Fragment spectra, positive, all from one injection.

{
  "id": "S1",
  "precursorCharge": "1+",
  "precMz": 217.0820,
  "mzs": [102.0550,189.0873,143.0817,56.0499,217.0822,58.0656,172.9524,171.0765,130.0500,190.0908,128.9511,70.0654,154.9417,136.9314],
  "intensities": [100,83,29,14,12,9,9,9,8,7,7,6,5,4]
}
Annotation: Composition C8H13N2O5+; not identified further. Likely class: Carboxylic acids and derivatives. Retention 0.7 min.
Ranked candidates: Ethylenediaminetriacetic acid, O=C(O)CNCCN(CC(=O)O)CC(=O)O as [M+H-H2O]+: 18%; 2-[4-(carboxymethyl)-3-oxopiperazin-1-yl]acetic acid, O=C(O)CN1CCN(CC(=O)O)C(=O)C1 as [M+H]+: 18%; not listed: 64%
Fragment ions: 56.0499 = C3H6N+ (loss of C5H7NO5); 58.0656 = C3H8N+ (loss of C5H5NO5); 70.0654 = C4H8N+ (loss of C4H5NO5); 102.0550 = C4H8NO2+ (loss of C4H5NO3); 130.0500 = C5H8NO3+ (loss of C3H5NO2); 143.0817 = C6H11N2O2+ (loss of C2H2O3); 171.0765 = C7H11N2O3+ (loss of CH2O2); 189.0873 = C7H13N2O4+ (loss of CO); 217.0822 = C8H13N2O5+ precursor

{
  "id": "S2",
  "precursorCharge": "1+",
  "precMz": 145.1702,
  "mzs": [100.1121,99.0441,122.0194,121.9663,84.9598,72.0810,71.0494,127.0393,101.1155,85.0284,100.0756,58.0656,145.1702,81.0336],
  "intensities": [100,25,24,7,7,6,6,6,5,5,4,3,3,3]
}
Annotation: C8H21N2+; most likely C8H20N2 as [M+H]+. No structure assigned. Retention 0.1 min.
Fragment ions: 72.0810 = C4H10N+ (loss of C4H11N); 100.1121 = C6H14N+ (loss of C2H7N); 145.1702 = C8H21N2+ precursor

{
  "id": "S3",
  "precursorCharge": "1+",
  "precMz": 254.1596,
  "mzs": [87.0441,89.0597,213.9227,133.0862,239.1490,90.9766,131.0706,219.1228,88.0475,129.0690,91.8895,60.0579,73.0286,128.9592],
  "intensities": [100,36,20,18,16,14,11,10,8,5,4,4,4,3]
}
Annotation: C10H24NO6+; most likely C10H20O6 as [M+NH4]+. No structure assigned. Retention 0.1 min.
Ranked candidates for C10H20O6 [M+NH4]+: O=CCOCCOCCOCCOCCO: 30%; 1,4,7,10,13-pentaoxacyclopentadecan-2-ol, OC1COCCOCCOCCOCCO1: 7%; methyl 3-[2-[2-(2-hydroxyethoxy)ethoxy]ethoxy]propanoate, COC(=O)CCOCCOCCOCCO: 3%; not listed: 60%
Fragment ions: 87.0441 = C4H7O2+ (loss of C6H17NO4); 89.0597 = C4H9O2+ (loss of C6H15NO4); 131.0706 = C6H11O3+ (loss of C4H13NO3); 133.0862 = C6H13O3+ (loss of C4H11NO3); 219.1228 = C10H19O5+ (loss of H2O + NH3)

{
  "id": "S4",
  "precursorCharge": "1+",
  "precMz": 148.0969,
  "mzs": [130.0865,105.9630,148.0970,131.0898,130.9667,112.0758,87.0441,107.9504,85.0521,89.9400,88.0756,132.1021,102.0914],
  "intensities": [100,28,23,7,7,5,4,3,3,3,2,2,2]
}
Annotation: Composition C6H14NO3+; not identified further. Retention 0.6 min.
Fragment ions: 87.0441 = C4H7O2+ (loss of C2H7NO); 112.0758 = C6H10NO+ (loss of 2 H2O); 130.0865 = C6H12NO2+ (loss of H2O); 148.0970 = C6H14NO3+ precursor

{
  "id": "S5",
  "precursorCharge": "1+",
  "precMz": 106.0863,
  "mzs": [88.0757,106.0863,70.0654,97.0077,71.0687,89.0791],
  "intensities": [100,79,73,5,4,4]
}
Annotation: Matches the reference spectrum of Diethanolamine. Formula C4H11NO2, ion [M+H]+, structure OCCNCCO. Compound class: Organic nitrogen compounds / Organonitrogen compounds. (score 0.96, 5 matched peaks). Retention 0.6 min.
Fragment ions: 70.0654 = C4H8N+ (loss of 2 H2O); 88.0757 = C4H10NO+ (loss of H2O); 106.0863 = C4H12NO2+ precursor

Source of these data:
Mass spectrometer: Q Exactive
Study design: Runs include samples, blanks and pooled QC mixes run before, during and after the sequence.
Data set: Laboratory UC Berkeley Metabolomics
